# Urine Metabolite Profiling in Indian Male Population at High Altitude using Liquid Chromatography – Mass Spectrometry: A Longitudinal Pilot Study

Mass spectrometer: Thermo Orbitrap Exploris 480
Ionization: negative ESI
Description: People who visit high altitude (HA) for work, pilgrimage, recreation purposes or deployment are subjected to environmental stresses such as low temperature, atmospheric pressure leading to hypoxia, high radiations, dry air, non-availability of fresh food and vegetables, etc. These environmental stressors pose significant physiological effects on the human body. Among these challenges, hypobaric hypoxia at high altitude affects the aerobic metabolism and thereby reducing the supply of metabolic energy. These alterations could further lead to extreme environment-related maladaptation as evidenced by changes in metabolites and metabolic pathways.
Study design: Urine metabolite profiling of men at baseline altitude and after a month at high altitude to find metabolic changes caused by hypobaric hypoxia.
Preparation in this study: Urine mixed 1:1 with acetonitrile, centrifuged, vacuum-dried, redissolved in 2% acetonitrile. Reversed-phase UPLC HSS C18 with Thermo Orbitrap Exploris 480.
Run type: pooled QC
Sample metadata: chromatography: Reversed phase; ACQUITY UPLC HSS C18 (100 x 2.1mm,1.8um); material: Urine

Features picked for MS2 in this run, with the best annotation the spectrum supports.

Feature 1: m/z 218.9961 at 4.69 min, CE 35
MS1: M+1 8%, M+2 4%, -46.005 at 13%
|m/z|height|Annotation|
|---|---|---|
|79.9571|17.0||
|124.0162|11.4|C6H4O3-•|
|139.0397|100.0|C7H7O3- loss of SO3|
|140.0430|5.7||
|218.9961|27.9|C7H7O6S- precursor|
Assignment: The ion is C7H7O6S-. Confidence 1.00.

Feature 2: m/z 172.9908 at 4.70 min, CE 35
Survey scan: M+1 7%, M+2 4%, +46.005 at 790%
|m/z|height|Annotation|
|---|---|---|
|79.9571|16.1||
|93.0343|100.0|C6H5O- (*Oc1ccccc1)|
|94.0377|4.8||
|172.9909|87.9|C6H5O4S- precursor|
Assignment: Phenylsulfate, O=S(=O)(O)Oc1ccccc1; C6H6O4S, [M-H]-. No standard was run. Likely class: Organic sulfuric acids and derivatives. Confidence 0.94.
Chance of each structure for C6H6O4S [M-H]-: Phenylsulfate, O=S(=O)(O)Oc1ccccc1 94%; something else 6%

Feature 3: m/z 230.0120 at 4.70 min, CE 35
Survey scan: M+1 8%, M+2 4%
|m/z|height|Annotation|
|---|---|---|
|79.9571|6.2||
|96.9598|9.7|HO4S- loss of C8H7NO|
|107.0499|18.4|C7H7O- loss of CHNO4S|
|108.0452|26.7|C6H6NO- loss of C2H2O4S|
|150.0557|100.0|C8H8NO2- loss of SO3|
|151.0590|9.0||
|187.0065|18.3|C7H7O4S- loss of HNCO|
|230.0121|22.3|C8H8NO5S- precursor|
Assignment: C8H8NO5S-; most likely C8H9NO5S as [M-H]-. No structure assigned. Confidence 0.99.
Chance of each structure for C8H9NO5S [M-H]-: (3-acetamidophenyl) hydrogen sulfate, CC(=O)Nc1cccc(OS(=O)(=O)O)c1 10%; Captan SO3, O=C1N=C(OS(=O)(=O)O)C2CC=CCC12 6%; NC(=O)Cc1cccc(OS(=O)(=O)O)c1 (in silico) 5%; something else 79%

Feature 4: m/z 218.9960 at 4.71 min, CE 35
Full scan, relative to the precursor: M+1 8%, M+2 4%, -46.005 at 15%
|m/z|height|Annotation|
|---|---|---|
|79.9571|16.4||
|124.0162|10.7|C6H4O3-•|
|139.0397|100.0|C7H7O3- loss of SO3|
|140.0431|6.6||
|218.9961|26.3|C7H7O6S- precursor|
Assignment: The ion is C7H7O6S-. Likely class: Organic sulfuric acids and derivatives. Confidence 1.00.

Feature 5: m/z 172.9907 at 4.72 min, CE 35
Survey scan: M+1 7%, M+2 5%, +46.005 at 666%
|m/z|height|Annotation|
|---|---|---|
|79.9571|12.4||
|93.0343|100.0|C6H5O- (*Oc1ccccc1)|
|94.0376|5.8||
|172.9908|82.9|C6H5O4S- precursor|
Assignment: Phenylsulfate, O=S(=O)(O)Oc1ccccc1; C6H6O4S, [M-H]-. No standard was run. Likely class: Organic sulfuric acids and derivatives. Confidence 0.94.
Chance of each structure for C6H6O4S [M-H]-: Phenylsulfate, O=S(=O)(O)Oc1ccccc1 94%; something else 6%

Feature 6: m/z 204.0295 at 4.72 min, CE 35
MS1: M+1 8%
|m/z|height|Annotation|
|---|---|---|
|160.0399|100.0|C9H6NO2- loss of CO2|
|161.0433|9.1||
|204.0295|6.7|C10H6NO4- precursor|
Assignment: C10H6NO4-; most likely C10H7NO4 as [M-H]-. No structure assigned. Likely class: Quinolines and derivatives. Confidence 0.99.
Chance of each structure for C10H7NO4 [M-H]-: xanthurenic acid, O=C(O)c1cc(O)c2cccc(O)c2n1 30%; O=C(O)c1cc(=O)[nH]c2c(O)cccc12 4%; something else 66%

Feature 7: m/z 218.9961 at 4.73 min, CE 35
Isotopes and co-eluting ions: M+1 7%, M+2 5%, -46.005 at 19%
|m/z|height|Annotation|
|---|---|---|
|79.9571|15.3||
|124.0163|8.2||
|139.0397|100.0|C7H7O3- loss of SO3|
|140.0431|6.6||
|218.9962|25.9|C7H7O6S- precursor|
Assignment: The ion is C7H7O6S-. Confidence 1.00.

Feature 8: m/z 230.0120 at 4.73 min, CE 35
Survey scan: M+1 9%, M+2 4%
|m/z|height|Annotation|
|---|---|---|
|79.9570|4.3||
|96.9598|10.2|HO4S- loss of C8H7NO|
|107.0499|7.5|C7H7O- loss of CHNO4S|
|108.0452|25.0|C6H6NO- loss of C2H2O4S|
|150.0556|100.0|C8H8NO2- loss of SO3|
|151.0590|9.1||
|187.0064|6.8|C7H7O4S- loss of HNCO|
|230.0122|23.4|C8H8NO5S- precursor|
Assignment: C8H8NO5S-; most likely C8H9NO5S as [M-H]-. No structure assigned. Confidence 0.99.
Chance of each structure for C8H9NO5S [M-H]-: (3-acetamidophenyl) hydrogen sulfate, CC(=O)Nc1cccc(OS(=O)(=O)O)c1 10%; Captan SO3, O=C1N=C(OS(=O)(=O)O)C2CC=CCC12 6%; NC(=O)Cc1cccc(OS(=O)(=O)O)c1 (in silico) 5%; something else 79%

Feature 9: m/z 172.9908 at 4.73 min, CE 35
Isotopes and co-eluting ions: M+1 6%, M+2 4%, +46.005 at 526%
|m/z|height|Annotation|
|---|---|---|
|79.9571|16.0||
|93.0343|100.0|C6H5O- (*Oc1ccccc1)|
|94.0377|4.7||
|172.9909|84.4|C6H5O4S- precursor|
Assignment: Phenylsulfate, O=S(=O)(O)Oc1ccccc1; C6H6O4S, [M-H]-. No standard was run. Likely class: Organic sulfuric acids and derivatives. Confidence 0.94.
Chance of each structure for C6H6O4S [M-H]-: Phenylsulfate, O=S(=O)(O)Oc1ccccc1 94%; something else 6%

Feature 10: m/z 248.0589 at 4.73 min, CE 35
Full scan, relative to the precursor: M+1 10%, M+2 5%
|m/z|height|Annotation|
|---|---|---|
|84.0452|12.5|C4H6NO- loss of C5H8O4S|
|119.0169|100.0|C4H7O2S- loss of C5H7NO3|
|128.0350|29.1|C5H6NO3- loss of C4H8O2S|
|162.0225|26.5|C5H8NO3S- loss of C4H6O2|
Assignment: The ion is C9H14NO5S-. Likely class: Carboxylic acids and derivatives. Confidence 1.00.

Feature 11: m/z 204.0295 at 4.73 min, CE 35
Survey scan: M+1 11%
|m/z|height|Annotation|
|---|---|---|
|125.0241|9.1||
|160.0399|100.0|C9H6NO2- loss of CO2|
|161.0433|9.3||
|204.0295|7.7|C10H6NO4- precursor|
Assignment: C10H6NO4-; most likely C10H7NO4 as [M-H]-. No structure assigned. Confidence 0.99.
Chance of each structure for C10H7NO4 [M-H]-: xanthurenic acid, O=C(O)c1cc(O)c2cccc(O)c2n1 30%; O=C(O)c1cc(=O)[nH]c2c(O)cccc12 4%; something else 66%

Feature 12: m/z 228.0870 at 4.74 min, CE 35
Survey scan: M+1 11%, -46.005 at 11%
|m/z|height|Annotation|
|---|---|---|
|74.0245|84.4|C2H4NO2- loss of C8H10O3|
|79.9571|31.5||
|99.0085|18.3|C4H3O3- loss of C6H11NO2|
|108.0452|8.8|C6H6NO- loss of C4H8O4|
|109.0656|20.2|C7H9O- loss of C3H5NO4|
|138.0637|17.4||
|148.0400|100.0|C8H6NO2- loss of C2H8O3|
|150.0556|33.3|C8H8NO2- loss of C2H6O3|
|153.0553|9.2|C8H9O3- loss of C2H5NO2|
|228.0870|32.9|C10H14NO5- precursor|
Assignment: The ion is C10H14NO5-. Likely class: Carboxylic acids and derivatives. Confidence 1.00.
